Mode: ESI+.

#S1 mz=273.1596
#1 228.1380; 100 C15H18NO+ (CH3NO lost)
#2 186.0910; 63 C12H12NO+ (C4H9NO lost)
#3 256.1328; 20 C16H18NO2+ (NH3 lost)
#4 273.1593; 14 precursor
#5 172.0754; 13 C11H10NO+ (C5H11NO lost)
#6 214.1223; 8 C14H16NO+ (C2H5NO lost)
#7 229.1414; 8
#8 183.1166; 8 C14H15+ (C2H6N2O2 lost)
#9 145.1010; 8 C11H13+ (C5H8N2O2 lost)
#10 159.1166; 6 C12H15+ (C4H6N2O2 lost)
#11 203.1175; 5 C12H15N2O+ (C4H6O lost)
#12 146.1088; 5
#13 131.0853; 4 C10H11+ (C6H10N2O2 lost)
#14 211.1114; 4
#15 173.0958; 4
#16 187.0941; 4
#17 201.1271; 4
#18 200.1430; 3
#19 187.1114; 3
#20 173.1322; 3
#21 133.1010; 3
#22 174.1038; 3
What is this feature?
Ion formula C16H21N2O2+; adduct and structure open. Class: Fatty Acyls. Confidence 1.00. It comes off at 248 s.

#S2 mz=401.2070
#1 228.1382; 100 C15H18NO+ (C7H11NO4 lost)
#2 383.1963; 46 C22H27N2O4+ (H2O lost)
#3 186.0912; 28 C12H12NO+
#4 128.0705; 18 C6H10NO2+
#5 230.1538; 17 C15H20NO+ (C7H9NO4 lost)
#6 256.1330; 16 C16H18NO2+ (C6H11NO3 lost)
#7 108.0443; 11 C6H6NO+
#8 145.1010; 11 C11H13+
#9 159.1168; 9 C12H15+
#10 401.2070; 9 precursor
#11 147.1167; 8 C11H15+
#12 183.1169; 8 C14H15+
#13 229.1416; 7
#14 172.0755; 7 C11H10NO+
#15 355.1061; 6
#16 273.1595; 6 C16H21N2O2+ (C6H8O3 lost)
#17 174.0914; 6 C11H12NO+
#18 185.1325; 6 C14H17+
#19 337.1906; 5 C21H25N2O2+ (CH2O2 + H2O lost)
#20 138.0912; 5 C8H12NO+
#21 119.0855; 5 C9H11+
#22 384.1996; 5
Best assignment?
Ion C22H29N2O5+, likely [M+H]+ of C22H28N2O5; structure open. Confidence 0.85. It comes off at 253 s.

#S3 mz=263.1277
#1 217.1221; 100 C14H17O2+ (CH2O2 lost)
#2 175.1116; 69 C12H15O+ (C3H4O3 lost)
#3 235.1326; 68 C14H19O3+ (CO lost)
#4 203.1063; 65 C13H15O2+ (C2H4O2 lost)
#5 159.1167; 59 C12H15+ (C3H4O4 lost)
#6 245.1170; 38 C15H17O3+ (H2O lost)
#7 147.1167; 18 C11H15+ (C4H4O4 lost)
#8 189.1272; 16 C13H17O+ (C2H2O3 lost)
#9 171.1167; 12 C13H15+ (C2H4O4 lost)
#10 133.1010; 10 C10H13+ (C5H6O4 lost)
#11 218.1254; 7
#12 199.1115; 7 C14H15O+ (CH2O2 + H2O lost)
#13 173.1323; 7 C13H17+ (C2H2O4 lost)
#14 157.1011; 7 C12H13+ (C3H6O4 lost)
#15 193.1221; 6 C12H17O2+ (C3H2O2 lost)
#16 221.1170; 6 C13H17O3+ (C2H2O lost)
#17 236.1359; 5
#18 105.0698; 5 C8H9+ (C7H10O4 lost)
#19 131.0854; 5 C10H11+ (C5H8O4 lost)
#20 227.1064; 5 C15H15O2+ (2 H2O lost)
#21 204.1098; 5
#22 263.1273; 5 precursor
Best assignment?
Ion formula C15H19O4+; adduct and structure open. Confidence 1.00. It comes off at 254 s.

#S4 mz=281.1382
#1 203.1064; 100 C13H15O2+ (C2H6O3 lost)
#2 235.1326; 98 C14H19O3+ (CH2O2 lost)
#3 217.1221; 97 C14H17O2+ (CH2O2 + H2O lost)
#4 245.1170; 97 C15H17O3+ (2 H2O lost)
#5 175.1116; 48 C12H15O+ (C3H6O4 lost)
#6 159.1167; 40 C12H15+ (C3H6O5 lost)
#7 263.1275; 31 C15H19O4+ (H2O lost)
#8 147.1167; 10 C11H15+ (C4H6O5 lost)
#9 189.1272; 9 C13H17O+ (C2H4O4 lost)
#10 193.1221; 9 C12H17O2+ (C3H4O3 lost)
#11 246.1203; 7
#12 218.1255; 7
#13 221.1170; 6 C13H17O3+ (C2H4O2 lost)
#14 236.1361; 6
#15 204.1098; 6
#16 171.1167; 6 C13H15+ (C2H6O5 lost)
#17 133.1010; 5 C10H13+ (C5H8O5 lost)
#18 173.1323; 4
#19 199.1115; 3
#20 227.1064; 3
#21 219.1377; 3
#22 201.1278; 3
Annotation?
Ion formula C15H21O5+; adduct and structure open. Confidence 1.00. It comes off at 254 s.

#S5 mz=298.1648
#1 263.1276; 100 C15H19O4+ (H2O + NH3 lost)
#2 245.1171; 97 C15H17O3+ (2 H2O + NH3 lost)
#3 203.1064; 47 C13H15O2+ (C2H9NO3 lost)
#4 235.1327; 46 C14H19O3+ (CH5NO2 lost)
#5 217.1222; 40 C14H17O2+ (CH7NO3 lost)
#6 123.1167; 22 C9H15+ (C6H9NO5 lost)
#7 109.1011; 22 C8H13+ (C7H11NO5 lost)
#8 263.1640; 20
#9 115.0389; 14 C5H7O3+ (C10H17NO2 lost)
#10 167.1430; 13 C11H19O+ (C4H5NO4 lost)
#11 195.1014; 13 C11H15O3+ (C4H9NO2 lost)
#12 175.1116; 12 C12H15O+ (C3H9NO4 lost)
#13 159.1168; 11 C12H15+ (C3H9NO5 lost)
#14 264.1310; 10
#15 246.1204; 8
#16 149.1325; 7 C11H17+ (C4H7NO5 lost)
#17 131.0854; 6 C10H11+ (C5H13NO5 lost)
#18 151.1117; 6 C10H15O+ (C5H9NO4 lost)
#19 281.1744; 5
#20 193.1221; 5 C12H17O2+ (C3H7NO3 lost)
#21 107.0855; 5 C8H11+ (C7H13NO5 lost)
#22 191.1065; 4 C12H15O2+ (C3H9NO3 lost)
What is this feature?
Ion C15H24NO5+, likely [M+NH4]+ of C15H20O5; structure open. Confidence 0.99. It comes off at 257 s.

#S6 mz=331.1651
#1 228.1383; 100 C15H18NO+ (C3H5NO3 lost)
#2 186.0912; 44 C12H12NO+ (C6H11NO3 lost)
#3 285.1596; 30 C17H21N2O2+ (CH2O2 lost)
#4 157.1335; 23 C8H17N2O+ (C10H6O3 lost)
#5 256.1330; 17 C16H18NO2+ (C2H5NO2 lost)
#6 167.1430; 16 C11H19O+ (C7H4N2O3 lost)
#7 195.1015; 15 C11H15O3+ (C7H8N2O lost)
#8 149.1325; 13 C11H17+ (C7H6N2O4 lost)
#9 331.1652; 13 precursor
#10 109.1012; 11 C8H13+
#11 172.0755; 10 C11H10NO+ (C7H13NO3 lost)
#12 145.1011; 9 C11H13+ (C7H10N2O4 lost)
#13 184.0968; 9 C9H14NO3+ (C9H9NO lost)
#14 257.1648; 8 C16H21N2O+ (C2H2O3 lost)
#15 251.1641; 8
#16 183.1168; 8 C14H15+ (C4H8N2O4 lost)
#17 229.1415; 7
#18 159.1168; 7 C12H15+ (C6H8N2O4 lost)
#19 121.1011; 6 C9H13+
#20 214.1226; 6 C14H16NO+ (C4H7NO3 lost)
#21 277.1798; 6
#22 185.1534; 6
What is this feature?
Ion C18H23N2O4+, likely [M+H]+ of C18H22N2O4; structure open. Confidence 0.80. It comes off at 258 s.

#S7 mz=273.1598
#1 228.1382; 100 C15H18NO+ (CH3NO lost)
#2 186.0912; 21 C12H12NO+ (C4H9NO lost)
#3 273.1594; 13 precursor
#4 214.1225; 12 C14H16NO+ (C2H5NO lost)
#5 256.1330; 12 C16H18NO2+ (NH3 lost)
#6 229.1416; 8
#7 183.1167; 6 C14H15+ (C2H6N2O2 lost)
#8 145.1011; 6 C11H13+ (C5H8N2O2 lost)
#9 159.1167; 4 C12H15+ (C4H6N2O2 lost)
#10 146.1089; 4
#11 203.1176; 4
#12 131.0854; 3
#13 226.1226; 3
#14 174.1038; 3
#15 133.1011; 3
#16 172.0756; 2
#17 211.1115; 2
#18 173.0961; 2
#19 201.1271; 2
#20 227.1259; 2
#21 187.1115; 2
#22 173.1323; 2
Which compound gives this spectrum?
Ion formula C16H21N2O2+; adduct and structure open. Class: Fatty Acyls. Confidence 1.00. It comes off at 259 s.

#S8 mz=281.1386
#1 217.1223; 100 C14H17O2+ (CH2O2 + H2O lost)
#2 235.1328; 99 C14H19O3+ (CH2O2 lost)
#3 245.1171; 95 C15H17O3+ (2 H2O lost)
#4 203.1065; 94 C13H15O2+ (C2H6O3 lost)
#5 175.1117; 48 C12H15O+ (C3H6O4 lost)
#6 159.1168; 39 C12H15+ (C3H6O5 lost)
#7 263.1276; 32 C15H19O4+ (H2O lost)
#8 109.1012; 12 C8H13+ (C7H8O5 lost)
#9 147.1167; 11 C11H15+ (C4H6O5 lost)
#10 263.1640; 10
#11 189.1273; 10 C13H17O+ (C2H4O4 lost)
#12 193.1223; 9 C12H17O2+ (C3H4O3 lost)
#13 131.0855; 8 C10H11+ (C5H10O5 lost)
#14 246.1204; 7
#15 133.1011; 6 C10H13+ (C5H8O5 lost)
#16 221.1173; 6 C13H17O3+ (C2H4O2 lost)
#17 201.1224; 6
#18 218.1256; 6
#19 204.1100; 6
#20 171.1167; 6 C13H15+ (C2H6O5 lost)
#21 236.1362; 6
#22 123.0805; 5
Identity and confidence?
Ion formula C15H21O5+; adduct and structure open. Confidence 1.00. It comes off at 260 s.

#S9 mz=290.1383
#1 202.0859; 100 C12H12NO2+ (C4H8O2 lost)
#2 184.0754; 99 C12H10NO+ (C4H10O3 lost)
#3 176.1068; 92 C11H14NO+ (C5H6O3 lost)
#4 226.1224; 89 C15H16NO+ (CH2O2 + H2O lost)
#5 174.0912; 54 C11H12NO+ (C5H8O3 lost)
#6 272.1277; 44 C16H18NO3+ (H2O lost)
#7 228.1380; 43 C15H18NO+ (CH2O3 lost)
#8 246.1486; 38 C15H20NO2+ (CO2 lost)
#9 170.0599; 30 C11H8NO+ (C5H12O3 lost)
#10 158.0599; 26 C10H8NO+ (C6H12O3 lost)
#11 129.0697; 25 C10H9+ (C6H11NO4 lost)
#12 146.0599; 22 C9H8NO+ (C7H12O3 lost)
#13 157.0647; 21 C11H9O+ (C5H11NO3 lost)
#14 199.1115; 18 C14H15O+ (C2H5NO3 lost)
#15 185.0838; 18 C12H11NO+•
#16 290.1383; 17 precursor
#17 244.1329; 17 C15H18NO2+ (CH2O2 lost)
#18 156.0807; 17 C11H10N+ (C5H10O4 lost)
#19 131.0854; 16 C10H11+ (C6H9NO4 lost)
#20 212.1068; 15 C14H14NO+ (C2H6O3 lost)
#21 183.1166; 15 C14H15+ (C2H5NO4 lost)
#22 147.0802; 14 C10H11O+ (C6H9NO3 lost)
What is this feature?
Precursor ion composition C16H20NO4+; no structure assigned. It comes off at 261 s.

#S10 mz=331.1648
#1 228.1382; 100 C15H18NO+ (C3H5NO3 lost)
#2 285.1595; 36 C17H21N2O2+ (CH2O2 lost)
#3 175.1439; 16
#4 186.0912; 16 C12H12NO+ (C6H11NO3 lost)
#5 331.1647; 13 precursor
#6 246.1487; 13 C15H20NO2+ (C3H3NO2 lost)
#7 176.1068; 12 C11H14NO+ (C7H9NO3 lost)
#8 257.1646; 10 C16H21N2O+ (C2H2O3 lost)
#9 272.1280; 10 C16H18NO3+ (C2H5NO lost)
#10 202.0860; 10 C12H12NO2+ (C6H11NO2 lost)
#11 226.1224; 10 C15H16NO+ (C3H7NO3 lost)
#12 256.1329; 10 C16H18NO2+ (C2H5NO2 lost)
#13 214.1225; 8 C14H16NO+ (C4H7NO3 lost)
#14 229.1416; 8
#15 290.1384; 8 C16H20NO4+ (C2H3N lost)
#16 145.1011; 8 C11H13+ (C7H10N2O4 lost)
#17 183.1168; 7 C14H15+ (C4H8N2O4 lost)
#18 184.0755; 7 C12H10NO+ (C6H13NO3 lost)
#19 157.1335; 6 C8H17N2O+ (C10H6O3 lost)
#20 146.1090; 6
#21 159.1167; 6 C12H15+ (C6H8N2O4 lost)
#22 174.0912; 6 C11H12NO+ (C7H11NO3 lost)
Which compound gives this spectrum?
Ion C18H23N2O4+, likely [M+H]+ of C18H22N2O4; structure open. Confidence 0.81. It comes off at 263 s.

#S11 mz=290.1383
#1 177.0545; 100 C10H9O3+ (C6H11NO lost)
#2 174.0913; 14 C11H12NO+ (C5H8O3 lost)
#3 202.0860; 14 C12H12NO2+ (C4H8O2 lost)
#4 226.1225; 10 C15H16NO+ (CH2O2 + H2O lost)
#5 146.0599; 10 C9H8NO+ (C7H12O3 lost)
#6 184.0756; 9 C12H10NO+ (C4H10O3 lost)
#7 176.1069; 9 C11H14NO+ (C5H6O3 lost)
#8 145.0284; 8 C9H5O2+ (C7H15NO2 lost)
#9 272.1279; 8 C16H18NO3+ (H2O lost)
#10 246.1487; 7 C15H20NO2+ (CO2 lost)
#11 178.0578; 6
#12 123.0803; 5
#13 168.1017; 4 C9H14NO2+ (C7H6O2 lost)
#14 228.1381; 4 C15H18NO+ (CH2O3 lost)
#15 147.0803; 4
#16 129.0698; 3
#17 131.0491; 3
#18 244.1330; 3
#19 199.1116; 3
#20 175.0946; 2
#21 227.1264; 2
#22 186.0547; 2
Identity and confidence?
Ion C16H20NO4+, likely [M+H]+ of C16H19NO4; structure open. Confidence 0.83. It comes off at 267 s.
Ranked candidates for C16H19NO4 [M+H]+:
- COc1cc(C=CC(=O)N2CCCCCC2=O)ccc1O (in silico) 5%
- COc1cc(C=CC(=O)O)ccc1OCCC(C)(C)C#N 5%
- other 90%

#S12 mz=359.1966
#1 228.1382; 100 C15H18NO+ (C5H9NO3 lost)
#2 256.1331; 48 C16H18NO2+ (C4H9NO2 lost)
#3 186.0912; 34 C12H12NO+ (C8H15NO3 lost)
#4 230.1538; 28 C15H20NO+ (C5H7NO3 lost)
#5 130.0498; 26 C5H8NO3+
#6 359.1969; 22 precursor
#7 191.0702; 19 C11H11O3+ (C9H16N2O lost)
#8 229.1417; 17
#9 159.1167; 14 C12H15+
#10 145.1010; 13 C11H13+
#11 341.1859; 11 C20H25N2O3+ (H2O lost)
#12 123.0804; 11
#13 109.1010; 10 C8H13+
#14 121.1012; 10 C9H13+
#15 173.0958; 10 C12H13O+ (C8H14N2O3 lost)
#16 121.0648; 9 C8H9O+
#17 134.0447; 9 C4H8NO4+
#18 147.1168; 9 C11H15+
#19 183.1167; 8 C14H15+ (C6H12N2O4 lost)
#20 319.1157; 8
#21 119.0856; 8 C9H11+
#22 157.1335; 7 C8H17N2O+
What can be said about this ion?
Ion formula C20H27N2O4+; adduct and structure open. Confidence 0.91. It comes off at 269 s.

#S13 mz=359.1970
#1 228.1383; 100 C15H18NO+ (C5H9NO3 lost)
#2 256.1331; 38 C16H18NO2+ (C4H9NO2 lost)
#3 230.1539; 22 C15H20NO+ (C5H7NO3 lost)
#4 341.2221; 22
#5 359.1970; 20 precursor
#6 341.1862; 18 C20H25N2O3+ (H2O lost)
#7 229.1418; 12
#8 186.0912; 10 C12H12NO+ (C8H15NO3 lost)
#9 130.0499; 8 C5H8NO3+
#10 214.1226; 8 C14H16NO+ (C6H11NO3 lost)
#11 159.1167; 6 C12H15+
#12 319.1146; 5
#13 147.1169; 5 C11H15+
#14 119.0854; 5 C9H11+
#15 285.1595; 5 C17H21N2O2+ (C3H6O2 lost)
#16 211.1116; 5 C15H15O+ (C5H12N2O3 lost)
#17 123.0805; 5
#18 183.1166; 5 C14H15+ (C6H12N2O4 lost)
#19 257.1369; 4
#20 154.0861; 4 C8H12NO2+
#21 112.0757; 4
#22 121.1011; 4
Which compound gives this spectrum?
Ion formula C20H27N2O4+; adduct and structure open. Confidence 0.91. It comes off at 275 s.

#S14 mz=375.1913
#1 182.0811; 100 C9H12NO3+ (C11H15NO2 lost)
#2 154.0862; 74 C8H12NO2+
#3 202.0861; 29 C12H12NO2+ (C8H15NO3 lost)
#4 174.0913; 21 C11H12NO+
#5 146.0600; 19 C9H8NO+
#6 228.1383; 19 C15H18NO+ (C5H9NO4 lost)
#7 244.1331; 9 C15H18NO2+ (C5H9NO3 lost)
#8 226.1225; 8 C15H16NO+ (C5H11NO4 lost)
#9 123.0804; 8
#10 272.1280; 7 C16H18NO3+ (C4H9NO2 lost)
#11 160.0758; 6 C10H10NO+
#12 183.0844; 6
#13 147.0804; 6 C10H11O+
#14 251.0915; 5 C13H15O5+ (C7H12N2 lost)
#15 144.1019; 5 C7H14NO2+
#16 109.1012; 4 C8H13+
#17 216.1021; 4
#18 159.1168; 4
#19 130.0500; 4
#20 256.1334; 3
#21 119.0855; 3
#22 357.1805; 3
Best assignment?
Ion C20H27N2O5+, likely [M+H]+ of C20H26N2O5; structure open. Confidence 0.83. It comes off at 276 s.

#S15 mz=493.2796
#1 211.0964; 100 C11H15O4+
#2 193.0858; 80 C11H13O3+
#3 141.0546; 65 C7H9O3+
#4 131.0855; 55 C10H11+
#5 165.0910; 55 C10H13O2+
#6 147.0804; 48 C10H11O+
#7 133.0647; 48 C9H9O+
#8 105.0699; 48 C8H9+
#9 119.0856; 41 C9H11+
#10 121.0647; 37 C8H9O+
#11 123.0803; 32
#12 175.0753; 29 C11H11O2+
#13 235.0965; 27 C13H15O4+
#14 253.1073; 27 C13H17O5+
#15 213.1272; 26 C15H17O+
#16 171.0804; 23 C12H11O+
#17 133.1010; 23 C10H13+
#18 187.1117; 23 C13H15O+
#19 145.1012; 23 C11H13+
#20 187.1480; 23 C14H19+
#21 167.0703; 21 C9H11O3+
#22 107.0855; 20 C8H11+
Identity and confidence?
Ion formula C27H41O8+; adduct and structure open. Confidence 0.96. It comes off at 280 s.

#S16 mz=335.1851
#1 123.1168; 100 C9H15+
#2 151.1117; 61 C10H15O+ (C9H12O4 lost)
#3 109.1012; 37 C8H13+
#4 165.0546; 35 C9H9O3+ (C10H18O2 lost)
#5 159.1168; 28 C12H15+ (C7H12O5 lost)
#6 167.0702; 23 C9H11O3+ (C10H16O2 lost)
#7 193.0495; 20 C10H9O4+ (C9H18O lost)
#8 141.0545; 19 C7H9O3+ (C12H18O2 lost)
#9 317.1744; 17 C19H25O4+ (H2O lost)
#10 169.0495; 17 C8H9O4+ (C11H18O lost)
#11 109.0648; 16 C7H9O+
#12 299.1641; 15 C19H23O3+ (2 H2O lost)
#13 135.1169; 12 C10H15+
#14 125.0232; 12 C6H5O3+
#15 177.1273; 11 C12H17O+ (C7H10O4 lost)
#16 133.1012; 11 C10H13+
#17 335.1820; 11 precursor
#18 209.0806; 11 C11H13O4+ (C8H14O lost)
#19 115.0753; 9 C6H11O2+
#20 123.0804; 9
#21 107.0854; 9 C8H11+
#22 101.0597; 9 C5H9O2+
What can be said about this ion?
Ion formula C19H27O5+; adduct and structure open. Confidence 0.99. It comes off at 284 s.

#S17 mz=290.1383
#1 146.0600; 100 C9H8NO+ (C7H12O3 lost)
#2 169.0858; 41 C9H13O3+ (C7H7NO lost)
#3 203.0940; 33 C12H13NO2+•
#4 174.0913; 28 C11H12NO+ (C5H8O3 lost)
#5 123.0803; 25
#6 202.0860; 17 C12H12NO2+ (C4H8O2 lost)
#7 131.0855; 17 C10H11+ (C6H9NO4 lost)
#8 246.1487; 15 C15H20NO2+ (CO2 lost)
#9 147.0804; 12 C10H11O+ (C6H9NO3 lost)
#10 173.1325; 8 C13H17+ (C3H3NO4 lost)
#11 129.0698; 8 C10H9+ (C6H11NO4 lost)
#12 227.1273; 8
#13 184.0756; 8 C12H10NO+ (C4H10O3 lost)
#14 183.1167; 8 C14H15+ (C2H5NO4 lost)
#15 119.0855; 8 C9H11+ (C7H9NO4 lost)
#16 226.1229; 8 C15H16NO+ (CH2O2 + H2O lost)
#17 201.1274; 7 C14H17O+ (C2H3NO3 lost)
#18 218.1540; 7 C14H20NO+ (C2O3 lost)
#19 127.0753; 6 C7H11O2+ (C9H9NO2 lost)
#20 159.1168; 6 C12H15+ (C4H5NO4 lost)
#21 118.0650; 6 C8H8N+ (C8H12O4 lost)
#22 176.1069; 5 C11H14NO+ (C5H6O3 lost)
Which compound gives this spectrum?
Ion C16H20NO4+, likely [M+H]+ of C16H19NO4; structure open. Confidence 0.83. It comes off at 287 s.

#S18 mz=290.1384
#1 146.0598; 100 C9H8NO+ (C7H12O3 lost)
#2 203.0938; 53 C12H13NO2+•
#3 290.1383; 39 precursor
#4 174.0911; 31 C11H12NO+ (C5H8O3 lost)
#5 202.0859; 19 C12H12NO2+ (C4H8O2 lost)
#6 123.0802; 19
#7 131.0854; 18 C10H11+ (C6H9NO4 lost)
#8 169.0857; 17 C9H13O3+ (C7H7NO lost)
#9 246.1486; 13 C15H20NO2+ (CO2 lost)
#10 147.0802; 12 C10H11O+ (C6H9NO3 lost)
#11 119.0854; 9 C9H11+ (C7H9NO4 lost)
#12 201.1271; 8 C14H17O+ (C2H3NO3 lost)
#13 183.1166; 8 C14H15+ (C2H5NO4 lost)
#14 129.0697; 7 C10H9+ (C6H11NO4 lost)
#15 118.0649; 7 C8H8N+ (C8H12O4 lost)
#16 184.0754; 7 C12H10NO+ (C4H10O3 lost)
#17 173.1323; 7 C13H17+ (C3H3NO4 lost)
#18 176.1069; 6 C11H14NO+ (C5H6O3 lost)
#19 145.1010; 6 C11H13+ (C5H7NO4 lost)
#20 218.1537; 6 C14H20NO+ (C2O3 lost)
#21 189.1271; 6 C13H17O+ (C3H3NO3 lost)
#22 226.1223; 5 C15H16NO+ (CH2O2 + H2O lost)
What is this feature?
Ion C16H20NO4+, likely [M+H]+ of C16H19NO4; structure open. Confidence 0.83. It comes off at 293 s.

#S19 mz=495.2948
#1 211.0963; 100 C11H15O4+
#2 141.0545; 71 C7H9O3+
#3 167.0701; 65 C9H11O3+
#4 199.1479; 63 C15H19+
#5 185.1323; 63 C14H17+
#6 119.0855; 58 C9H11+
#7 143.0855; 54 C11H11+
#8 183.1166; 54 C14H15+
#9 131.0854; 54 C10H11+
#10 145.1011; 52 C11H13+
#11 225.1636; 51 C17H21+
#12 121.0646; 50 C8H9O+
#13 107.0854; 48 C8H11+
#14 193.0857; 47 C11H13O3+
#15 105.0698; 47 C8H9+
#16 157.1011; 46 C12H13+
#17 133.1010; 46 C10H13+
#18 197.1322; 43 C15H17+
#19 173.1323; 42 C13H17+
#20 159.1167; 41 C12H15+
#21 169.1010; 40 C13H13+
#22 171.1167; 38 C13H15+
What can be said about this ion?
Ion formula C27H43O8+; adduct and structure open. Confidence 0.97. It comes off at 294 s.

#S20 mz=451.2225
#1 117.0698; 100 C9H9+
#2 145.0647; 29 C10H9O+
#3 123.0803; 11
#4 119.0855; 9 C9H11+
#5 202.0860; 9 C12H12NO2+
#6 174.0913; 7 C11H12NO+
#7 135.0803; 6 C9H11O+
#8 115.0542; 5 C9H7+
#9 146.0598; 5 C9H8NO+
#10 163.0754; 5 C10H11O2+
#11 118.0731; 4
#12 134.0600; 4
#13 216.1018; 3
#14 228.1381; 3
#15 147.0806; 3
#16 433.2126; 2
#17 180.1018; 2
#18 272.1277; 2
#19 244.1330; 2
#20 111.0804; 2
#21 107.0490; 2
#22 172.0757; 2
What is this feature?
Ion formula C26H31N2O5+; adduct and structure open. Confidence 0.97. It comes off at 294 s.

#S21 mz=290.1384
#1 146.0599; 100 C9H8NO+ (C7H12O3 lost)
#2 203.0939; 56 C12H13NO2+•
#3 290.1384; 52 precursor
#4 174.0912; 34 C11H12NO+ (C5H8O3 lost)
#5 169.0858; 31 C9H13O3+ (C7H7NO lost)
#6 202.0860; 23 C12H12NO2+ (C4H8O2 lost)
#7 123.0803; 20
#8 131.0854; 20 C10H11+ (C6H9NO4 lost)
#9 246.1488; 16 C15H20NO2+ (CO2 lost)
#10 147.0803; 13 C10H11O+ (C6H9NO3 lost)
#11 176.1070; 9 C11H14NO+ (C5H6O3 lost)
#12 183.1168; 9 C14H15+ (C2H5NO4 lost)
#13 129.0698; 8 C10H9+ (C6H11NO4 lost)
#14 119.0855; 8 C9H11+ (C7H9NO4 lost)
#15 201.1273; 8 C14H17O+ (C2H3NO3 lost)
#16 118.0651; 8 C8H8N+ (C8H12O4 lost)
#17 184.0756; 7 C12H10NO+ (C4H10O3 lost)
#18 122.0600; 7 C7H8NO+ (C9H12O3 lost)
#19 145.1011; 7 C11H13+ (C5H7NO4 lost)
#20 226.1222; 6 C15H16NO+ (CH2O2 + H2O lost)
#21 228.1383; 6 C15H18NO+ (CH2O3 lost)
#22 173.1324; 6 C13H17+ (C3H3NO4 lost)
What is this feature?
Ion C16H20NO4+, likely [M+H]+ of C16H19NO4; structure open. Confidence 0.83. It comes off at 298 s.

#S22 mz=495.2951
#1 211.0965; 100 C11H15O4+
#2 199.1479; 90 C15H19+
#3 167.0702; 82 C9H11O3+
#4 131.0854; 81 C10H11+
#5 141.0545; 76 C7H9O3+
#6 145.1011; 70 C11H13+
#7 193.0860; 70 C11H13O3+
#8 157.1013; 66 C12H13+
#9 105.0698; 61 C8H9+
#10 225.1636; 60 C17H21+
#11 173.1324; 58 C13H17+
#12 183.1166; 58 C14H15+
#13 119.0856; 58 C9H11+
#14 185.1325; 57 C14H17+
#15 107.0855; 56 C8H11+
#16 121.0647; 55 C8H9O+
#17 197.1325; 53 C15H17+
#18 143.0855; 53 C11H11+
#19 123.0803; 53
#20 181.0859; 48 C10H13O3+
#21 199.0967; 47 C10H15O4+
#22 159.1168; 47 C12H15+
What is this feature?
Ion formula C27H43O8+; adduct and structure open. Confidence 0.97. It comes off at 300 s.

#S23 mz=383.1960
#1 228.1383; 100 C15H18NO+ (C7H9NO3 lost)
#2 186.0913; 42 C12H12NO+ (C10H15NO3 lost)
#3 256.1331; 20 C16H18NO2+ (C6H9NO2 lost)
#4 110.0600; 17 C6H8NO+
#5 230.1541; 12 C15H20NO+ (C7H7NO3 lost)
#6 383.1960; 10 precursor
#7 172.0757; 10 C11H10NO+
#8 229.1417; 9
#9 145.1012; 9 C11H13+
#10 273.1597; 8 C16H21N2O2+ (C6H6O2 lost)
#11 159.1167; 6 C12H15+
#12 183.1170; 6 C14H15+
#13 214.1227; 6 C14H16NO+ (C8H11NO3 lost)
#14 337.1908; 6 C21H25N2O2+ (CH2O2 lost)
#15 147.1168; 5 C11H15+
#16 146.1089; 5
#17 367.1286; 4
#18 201.1275; 4 C14H17O+ (C8H10N2O3 lost)
#19 365.1860; 4 C22H25N2O3+ (H2O lost)
#20 185.1326; 4 C14H17+ (C8H10N2O4 lost)
#21 133.1010; 4
#22 187.1119; 4
What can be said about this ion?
Ion C22H27N2O4+, likely [M+H]+ of C22H26N2O4; structure open. Confidence 0.84. It comes off at 300 s.

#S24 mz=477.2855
#1 199.1479; 100 C15H19+
#2 165.0909; 81 C10H13O2+
#3 173.1324; 79 C13H17+
#4 119.0855; 71 C9H11+
#5 105.0699; 70 C8H9+
#6 107.0855; 66 C8H11+
#7 121.0647; 63 C8H9O+
#8 167.0702; 61 C9H11O3+
#9 143.0855; 58 C11H11+
#10 131.0855; 53 C10H11+
#11 145.1011; 52 C11H13+
#12 217.1586; 52 C15H21O+
#13 157.1012; 52 C12H13+
#14 147.0803; 52 C10H11O+
#15 225.1637; 48 C17H21+
#16 159.1167; 44 C12H15+
#17 183.1167; 43 C14H15+
#18 133.0648; 43 C9H9O+
#19 197.1324; 42 C15H17+
#20 243.1742; 42 C17H23O+
#21 123.0804; 40
#22 185.1324; 40 C14H17+
Annotation?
Ion formula C27H41O7+; adduct and structure open. Confidence 0.96. It comes off at 304 s.

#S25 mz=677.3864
#1 677.3870; 100 precursor
#2 615.3870; 11 C34H56NaO8+ (CH2O3 lost)
#3 659.3768; 4 C35H56NaO10+ (H2O lost)
#4 599.3401; 3 C29H52NaO11+ (C6H6 lost)
#5 369.2249; 3 C18H34NaO6+
#6 597.3759; 2 C34H54NaO7+ (CH4O4 lost)
#7 431.2249; 2 C19H36NaO9+
#8 616.3909; 2
#9 537.3397; 2
#10 559.2888; 2 C29H44NaO9+ (C6H14O2 lost)
#11 660.3787; 1
#12 598.3812; 1
#13 209.0785; 1 C9H14NaO4+
#14 600.3418; 1
#15 557.3456; 1
#16 541.2763; 1
#17 517.2772; 1 C27H42NaO8+ (C8H16O3 lost)
#18 123.0415; 1 C5H8NaO2+
Which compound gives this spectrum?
Best structure, with high confidence: Filipin III, CCCCCC(O)C1C(=O)OC(C)C(O)C=CC=CC=CC=CC=C(C)C(O)CC(O)CC(O)CC(O)CC(O)CC(O)CC1O (C35H58O11, [M+Na]+). Class: Macrolides and analogues. Confidence 0.95. It comes off at 308 s.
Ranked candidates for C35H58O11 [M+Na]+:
- Filipin III, CCCCCC(O)C1C(=O)OC(C)C(O)C=CC=CC=CC=CC=C(C)C(O)CC(O)CC(O)CC(O)CC(O)CC(O)CC1O 95%
- other 5%

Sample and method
Organism: Streptomyces sp.
Mass spectrometer: Q Exactive
Medium: ISP-2 agar
Time: 14 days
Method: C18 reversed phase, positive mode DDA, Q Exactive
Extract: methanol
Material: culture extract
Dataset: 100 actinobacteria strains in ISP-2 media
